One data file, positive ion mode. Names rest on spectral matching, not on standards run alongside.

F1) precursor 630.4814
55.055,"13" C4H7+; 57.070,"24" C4H9+; 59.050,"100" C3H7O+; 66.051,"5"; 82.875,"5"; 87.081,"8" C5H11O+; 89.060,"41" C4H9O2+; 98.874,"5"; 101.096,"19" C6H13O+; 103.075,"39" C5H11O2+; 115.112,"9" C7H15O+; 141.925,"5"; 145.123,"16" C8H17O2+; 159.138,"40" C9H19O2+; 167.119,"6"; 203.165,"13" C11H23O3+; 233.113,"6"; 363.659,"6"; 395.153,"5"; 400.420,"6"; 436.929,"6"; 461.548,"6"
-> Likely formula C31H64O11 ([M+NH4]+, ion C31H68NO11+). Class: Organooxygen compounds. Estimated probability 0.94. Observed at 5.1 min.

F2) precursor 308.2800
55.055,"2"; 57.070,"22" C4H9+; 69.070,"4" C5H9+; 71.086,"37" C5H11+; 80.948,"4"; 83.086,"7" C6H11+; 85.101,"26" C6H13+; 89.060,"100"; 90.977,"17"; 91.892,"3"; 97.101,"3"; 107.070,"7" C4H11O3+; 133.086,"30"; 149.938,"3"; 151.097,"72" C6H15O4+; 167.848,"3"; 193.011,"3"; 291.253,"16" C16H35O4+; 292.258,"4"
-> Likely formula C16H34O4 ([M+NH4]+, ion C16H38NO4+). Class: Organooxygen compounds. Estimated probability 0.98. Observed at 5.4 min.
Possible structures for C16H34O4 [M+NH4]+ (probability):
2-[2-(2-decoxyethoxy)ethoxy]ethanol, CCCCCCCCCCOCCOCCOCCO (0.49)
2-[2-[2-(8-methylnonoxy)ethoxy]ethoxy]ethanol, CC(C)CCCCCCCOCCOCCOCCO (0.14)
2-[2-[2-(3-methylnonoxy)ethoxy]ethoxy]ethanol, CCCCCCC(C)CCOCCOCCOCCO (0.06)
2-[2-[2-(7-methylnonoxy)ethoxy]ethoxy]ethanol, CCC(C)CCCCCCOCCOCCOCCO (0.04)
something else (0.27)

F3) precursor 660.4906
55.055,"28" C4H7+; 57.070,"24" C4H9+; 59.050,"77" C3H7O+; 59.914,"6"; 83.086,"13" C6H11+; 87.044,"16" C4H7O2+; 87.081,"14" C5H11O+; 89.060,"100" C4H9O2+; 101.096,"24" C6H13O+; 102.100,"7"; 103.075,"23" C5H11O2+; 131.107,"10" C7H15O2+; 133.086,"11" C6H13O3+; 145.123,"29" C8H17O2+; 159.138,"28" C9H19O2+; 164.055,"7"; 189.149,"6" C10H21O3+; 203.164,"12" C11H23O3+; 219.169,"7"; 485.726,"8"; 534.446,"7"; 656.066,"7"
-> Likely formula C32H66O12 ([M+NH4]+, ion C32H70NO12+). Class: Organooxygen compounds. Estimated probability 0.97. Observed at 4.8 min.

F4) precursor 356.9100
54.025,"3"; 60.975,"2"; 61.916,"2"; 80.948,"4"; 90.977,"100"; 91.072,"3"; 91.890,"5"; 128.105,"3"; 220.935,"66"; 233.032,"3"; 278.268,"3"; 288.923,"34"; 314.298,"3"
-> No confident match or formula. Observed at 4.3 min.

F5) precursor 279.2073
57.070,"3"; 64.978,"3"; 73.040,"3"; 76.083,"1"; 79.969,"1"; 80.948,"23"; 82.945,"9"; 90.977,"5"; 91.893,"1"; 130.122,"1"; 133.065,"2"; 149.024,"2"; 151.888,"1"; 163.112,"12" C11H15O+; 216.951,"2"; 219.175,"100" C15H23O+; 220.178,"17"; 223.145,"2"; 225.103,"2"; 239.118,"2"; 258.843,"1"; 279.207,"1" precursor
-> Likely formula C16H26N2O2 ([M+H]+, ion C16H27N2O2+). Class: Benzene and substituted derivatives. Estimated probability 0.99. Observed at 5.2 min.
Possible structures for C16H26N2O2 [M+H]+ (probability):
(3,5-ditert-butyl-4-hydroxyphenyl)methylurea, CC(C)(C)c1cc(CNC(N)=O)cc(C(C)(C)C)c1O (0.30)
CN(Cc1cc(C(C)(C)C)c(O)c(C(C)(C)C)c1)N=O (in silico) (0.09)
something else (0.61)

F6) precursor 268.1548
59.050,"12" C3H7O+; 80.090,"2"; 80.948,"8"; 90.977,"4"; 91.891,"3"; 95.086,"3"; 109.102,"4"; 145.102,"15" C11H13+; 173.097,"34" C12H13O+; 177.091,"11" C11H13O2+; 178.095,"4"; 191.107,"9" C12H15O2+; 205.123,"15" C13H17O2+; 206.126,"5"; 233.118,"100" C14H17O3+; 234.121,"15"; 238.059,"4"; 250.178,"9"; 251.128,"6" C14H19O4+; 268.155,"8" precursor
-> Likely formula C14H18O4 ([M+NH4]+, ion C14H22NO4+). Estimated probability 0.98. Observed at 4.1 min.
Possible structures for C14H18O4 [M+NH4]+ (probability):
COC(=O)C(C)c1ccc(CC(C)C(=O)O)cc1 (in silico) (0.17)
something else (0.83)

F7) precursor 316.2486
55.018,"15" C3H3O+; 60.045,"6" C2H6NO+; 64.978,"8"; 69.070,"10" C5H9+; 80.948,"7"; 82.942,"6"; 83.086,"13" C6H11+; 90.977,"13"; 95.086,"7" C7H11+; 97.065,"7" C6H9O+; 97.101,"13" C7H13+; 113.060,"100" C6H9O2+; 116.879,"6"; 123.117,"6" C9H15+; 129.988,"7"; 149.133,"7" C11H17+; 152.029,"6"; 154.851,"5"; 198.903,"7"; 202.249,"6"; 254.248,"17" C16H32NO+; 255.253,"6"
-> Composition C17H34NO4+; not identified further. Estimated probability 0.93. Observed at 4.6 min.

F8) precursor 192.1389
58.066,"3"; 72.045,"3"; 91.054,"1"; 95.086,"1"; 100.025,"2"; 100.076,"6" C5H10NO+; 105.070,"1"; 109.065,"2"; 110.009,"5"; 119.049,"100" C8H7O+; 120.053,"8"; 128.020,"17"; 129.020,"3"; 130.017,"2"; 133.065,"2"; 135.044,"6"; 135.117,"2"; 146.030,"2"; 151.036,"1"; 175.149,"1"; 192.139,"83" precursor
-> Composition C12H18NO+; not identified further. Class: Benzene and substituted derivatives. Estimated probability 1.00. Observed at 4.1 min.

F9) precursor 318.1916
54.076,"5"; 55.018,"15" C3H3O+; 57.070,"5" C4H9+; 80.948,"19"; 90.977,"9"; 113.060,"100" C6H9O2+; 121.101,"19" C9H13+; 149.096,"57" C10H13O+; 177.091,"48"; 181.123,"13" C11H17O2+; 191.107,"6" C12H15O2+; 209.118,"40" C12H17O3+; 210.121,"6"; 237.112,"32" C13H17O4+; 241.144,"20" C13H21O4+; 260.785,"7"; 269.139,"41" C14H21O5+
-> Likely formula C15H24O6 ([M+NH4]+, ion C15H28NO6+). Estimated probability 0.96. Observed at 4.7 min.

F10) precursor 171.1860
55.055,"1"; 72.045,"1"; 72.081,"10" C4H10N+; 86.097,"6" C5H12N+; 88.953,"6"; 89.071,"2"; 100.112,"100" C6H14N+; 101.116,"6"; 106.963,"1"; 113.108,"10" C6H13N2+; 128.144,"5" C8H18N+; 141.139,"1"; 142.147,"39"; 143.150,"3"; 171.186,"10" precursor
-> Likely formula C10H22N2 ([M+H]+, ion C10H23N2+). Estimated probability 0.88. Observed at 4.3 min.
Possible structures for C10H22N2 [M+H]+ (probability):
N,N,N',N'-tetraethylethene-1,2-diamine, CCN(C=CN(CC)CC)CC (0.17)
something else (0.83)

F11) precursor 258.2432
57.070,"14" C4H9+; 62.061,"13" C2H8NO+; 71.086,"8" C5H11+; 72.045,"15" C3H6NO+; 80.948,"14"; 91.891,"14"; 100.033,"5"; 119.983,"5"; 132.988,"7"; 212.238,"7" C14H30N+; 230.248,"100" C14H32NO+; 231.252,"13"; 240.232,"38" C15H30NO+; 241.236,"8"; 258.243,"96" precursor
-> Likely formula C15H31NO2 ([M+H]+, ion C15H32NO2+). Class: Carboxylic acids and derivatives. Estimated probability 0.91. Observed at 5.4 min.
Possible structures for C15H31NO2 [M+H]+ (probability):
CCCCCCCCCCCCN(C=O)CCO (in silico) (0.20)
something else (0.80)

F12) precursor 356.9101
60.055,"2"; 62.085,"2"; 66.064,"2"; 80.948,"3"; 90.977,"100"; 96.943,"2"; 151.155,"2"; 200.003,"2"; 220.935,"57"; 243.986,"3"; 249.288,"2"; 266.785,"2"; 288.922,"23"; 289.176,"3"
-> No confident match or formula. Observed at 4.7 min.

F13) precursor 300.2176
57.071,"6" C4H9+; 80.948,"7"; 89.060,"12"; 95.086,"7" C7H11+; 96.922,"13"; 100.076,"16"; 101.079,"9"; 109.101,"14" C8H13+; 110.095,"7"; 129.930,"7"; 135.080,"11" C9H11O+; 139.076,"10" C8H11O2+; 149.133,"8" C11H17+; 162.947,"7"; 164.921,"14"; 193.160,"13" C13H21O+; 195.139,"100" C12H19O2+; 196.142,"12"; 207.067,"7"; 217.856,"6"; 283.191,"68" C16H27O4+; 284.194,"14"
-> Likely formula C16H26O4 ([M+NH4]+, ion C16H30NO4+). Estimated probability 0.95. Observed at 5.2 min.

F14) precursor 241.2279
55.018,"8" C3H3O+; 55.055,"4" C4H7+; 57.070,"4" C4H9+; 58.066,"2"; 61.040,"15"; 67.055,"2"; 69.070,"15" C5H9+; 73.040,"77" C2H5N2O+; 74.043,"2"; 81.070,"2"; 83.086,"15" C6H11+; 85.101,"2"; 95.086,"4" C7H11+; 97.101,"9" C7H13+; 100.112,"2"; 107.086,"2"; 111.117,"7" C8H15+; 113.060,"20"; 125.133,"2"; 165.128,"2"; 198.222,"6" C13H28N+; 241.228,"100" precursor
-> Likely formula C14H28N2O ([M+H]+, ion C14H29N2O+). Estimated probability 0.71. Observed at 4.3 min.

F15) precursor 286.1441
69.070,"2"; 84.081,"3" C5H10N+ tetrahydropyridinium (piperidine type); 86.097,"3" C5H12N+ (*N1CCCCC1); 112.076,"7" C6H10NO+ (*C(=O)N1CCCCC1); 115.054,"3" C9H7+; 135.044,"17" C8H7O2+; 136.048,"2"; 143.049,"4" C10H7O+; 151.100,"1"; 171.044,"4" C11H7O2+; 173.060,"3" C11H9O2+ (*C=CC=Cc1ccc2c(c1)OCO2); 201.055,"100" C12H9O3+ (*C(=O)C=CC=Cc1ccc2c(c1)OCO2); 202.059,"14"; 286.144,"75" precursor
-> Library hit: Piperine; C17H19NO3; [M+H]+; O=C(C=CC=Cc1ccc2c(c1)OCO2)N1CCCCC1. Class: Alkaloids and derivatives. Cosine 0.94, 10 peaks. Observed at 4.6 min.

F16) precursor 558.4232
55.055,"10" C4H7+; 57.070,"10" C4H9+; 59.050,"100" C3H7O+; 62.090,"4"; 87.044,"6" C4H7O2+; 87.080,"5" C5H11O+; 89.060,"44" C4H9O2+; 90.977,"9"; 101.096,"14" C6H13O+; 103.076,"26" C5H11O2+; 104.079,"5"; 115.112,"10" C7H15O+; 133.086,"15" C6H13O3+; 145.123,"11" C8H17O2+; 147.102,"5" C7H15O3+; 159.138,"30" C9H19O2+; 167.208,"5"; 224.956,"4"; 260.200,"5"
-> Likely formula C27H56O10 ([M+NH4]+, ion C27H60NO10+). Class: Organooxygen compounds. Estimated probability 0.96. Observed at 4.6 min.

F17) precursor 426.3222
59.050,"4"; 86.097,"8"; 90.977,"6"; 91.890,"3"; 107.086,"3"; 119.086,"4"; 137.061,"3"; 147.117,"3"; 159.117,"4"; 199.149,"4"; 213.165,"6" C16H21+; 220.936,"3"; 227.181,"3"; 245.154,"6"; 261.185,"3"; 319.243,"4"; 337.254,"5" C24H33O+; 346.239,"7" C21H32NO3+; 355.264,"100" C24H35O2+; 356.267,"27"; 373.274,"29" C24H37O3+; 374.278,"13"
-> Composition C24H44NO5+; not identified further. Class: Steroids and steroid derivatives. Estimated probability 1.00. Observed at 4.3 min.

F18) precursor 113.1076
55.055,"6" C4H7+; 56.050,"5" C3H6N+; 58.066,"19" C3H8N+; 62.024,"3"; 67.030,"4"; 68.050,"7" C4H6N+; 69.045,"22" C3H5N2+; 69.070,"4"; 70.066,"76" C4H8N+; 71.029,"48"; 71.069,"5"; 72.081,"61" C4H10N+; 72.938,"8"; 79.055,"6"; 80.035,"6"; 81.057,"3"; 85.076,"19" C4H9N2+; 86.060,"9"; 86.097,"3"; 96.081,"100" C6H10N+; 97.084,"6"; 113.108,"46" precursor
-> Composition C6H13N2+; not identified further. Estimated probability 1.00. Observed at 4.6 min.

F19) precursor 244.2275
69.070,"20" C5H9+; 81.070,"25" C6H9+; 83.086,"20" C6H11+; 90.977,"17"; 95.086,"47" C7H11+; 97.101,"10" C7H13+; 99.081,"18" C6H11O+; 107.086,"21" C8H11+; 107.967,"16"; 109.101,"44" C8H13+; 121.102,"34" C9H13+; 123.117,"21" C9H15+; 127.112,"15" C8H15O+; 135.117,"32"; 149.133,"18" C11H17+; 151.149,"53" C11H19+; 152.152,"10"; 191.180,"100" C14H23+; 192.184,"13"; 226.181,"13"; 227.201,"54" C14H27O2+; 228.204,"15"
-> Composition C14H30NO2+; not identified further. Estimated probability 1.00. Observed at 4.9 min.

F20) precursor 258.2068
55.055,"4"; 57.070,"4"; 67.055,"4" C5H7+; 69.070,"5" C5H9+; 81.070,"11" C6H9+; 83.086,"12" C6H11+; 93.070,"2"; 95.086,"9" C7H11+; 97.065,"4" C6H9O+; 97.101,"8" C7H13+; 107.086,"9" C8H11+; 111.081,"3"; 121.102,"7" C9H13+; 163.148,"17" C12H19+; 164.152,"3"; 173.133,"8" C13H17+; 180.175,"22" C12H22N+; 181.159,"9" C12H21O+; 208.170,"11" C13H22NO+; 226.181,"100" C13H24NO2+; 227.184,"13"; 241.228,"3"
-> Composition C14H28NO3+; not identified further. Class: Fatty Acyls. Estimated probability 1.00. Observed at 4.5 min.

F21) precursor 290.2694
56.050,"3" C3H6N+; 57.070,"3" C4H9+; 58.066,"3" C3H8N+; 71.086,"2" C5H11+; 74.060,"8" C3H8NO+; 76.011,"1"; 86.060,"2" C4H8NO+; 88.076,"6" C4H10NO+; 90.977,"3"; 94.951,"1"; 95.086,"1"; 104.071,"1"; 107.020,"1"; 118.087,"3" C5H12NO2+; 122.081,"7" C4H12NO3+; 190.069,"1"; 233.891,"1"; 242.248,"32" C15H32NO+; 243.252,"5"; 272.259,"1"; 290.269,"100" precursor
-> Composition C16H36NO3+; not identified further. Class: Organonitrogen compounds. Estimated probability 0.99. Observed at 4.3 min.

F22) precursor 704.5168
55.055,"11" C4H7+; 57.070,"12" C4H9+; 59.050,"92" C3H7O+; 69.070,"9" C5H9+; 73.065,"8" C4H9O+; 83.086,"13" C6H11+; 87.080,"12" C5H11O+; 89.060,"100" C4H9O2+; 101.096,"38" C6H13O+; 103.076,"31" C5H11O2+; 115.112,"9" C7H15O+; 124.146,"7"; 131.107,"18" C7H15O2+; 133.087,"22" C6H13O3+; 145.123,"31" C8H17O2+; 159.139,"22" C9H19O2+; 189.149,"9" C10H21O3+; 203.165,"13" C11H23O3+; 284.216,"9"; 351.230,"7"; 598.399,"7"; 637.144,"7"
-> Likely formula C34H70O13 ([M+NH4]+, ion C34H74NO13+). Class: Organooxygen compounds. Estimated probability 0.94. Observed at 4.8 min.

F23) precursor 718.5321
55.055,"13" C4H7+; 57.070,"23" C4H9+; 59.050,"100" C3H7O+; 83.086,"7" C6H11+; 87.081,"16" C5H11O+; 89.060,"51" C4H9O2+; 91.892,"13"; 101.096,"22" C6H13O+; 103.076,"33" C5H11O2+; 115.112,"10" C7H15O+; 115.882,"5"; 131.107,"9" C7H15O2+; 133.086,"10" C6H13O3+; 145.123,"18" C8H17O2+; 159.138,"39" C9H19O2+; 203.164,"5" C11H23O3+; 297.890,"5"; 436.427,"5"; 486.143,"5"; 488.142,"5"; 575.208,"5"; 603.550,"5"
-> Likely formula C35H72O13 ([M+NH4]+, ion C35H76NO13+). Class: Organooxygen compounds. Estimated probability 0.93. Observed at 5.0 min.

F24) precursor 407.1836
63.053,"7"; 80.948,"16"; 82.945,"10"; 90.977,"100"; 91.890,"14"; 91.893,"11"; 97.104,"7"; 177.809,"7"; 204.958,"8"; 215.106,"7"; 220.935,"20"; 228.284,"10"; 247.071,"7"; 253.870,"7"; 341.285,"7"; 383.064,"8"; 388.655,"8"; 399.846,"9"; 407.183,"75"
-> No annotation. Observed at 5.4 min.

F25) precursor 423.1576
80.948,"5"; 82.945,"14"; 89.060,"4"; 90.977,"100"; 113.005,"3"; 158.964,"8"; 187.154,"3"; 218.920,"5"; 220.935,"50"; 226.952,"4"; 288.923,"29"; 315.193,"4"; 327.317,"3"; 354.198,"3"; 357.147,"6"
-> Not annotated. Observed at 5.4 min.

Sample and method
Organism or sample type: Homo sapiens
MS platform: Q Exactive
Material: serum
Project: U19 T1000 Serum Untargeted Metabolomics
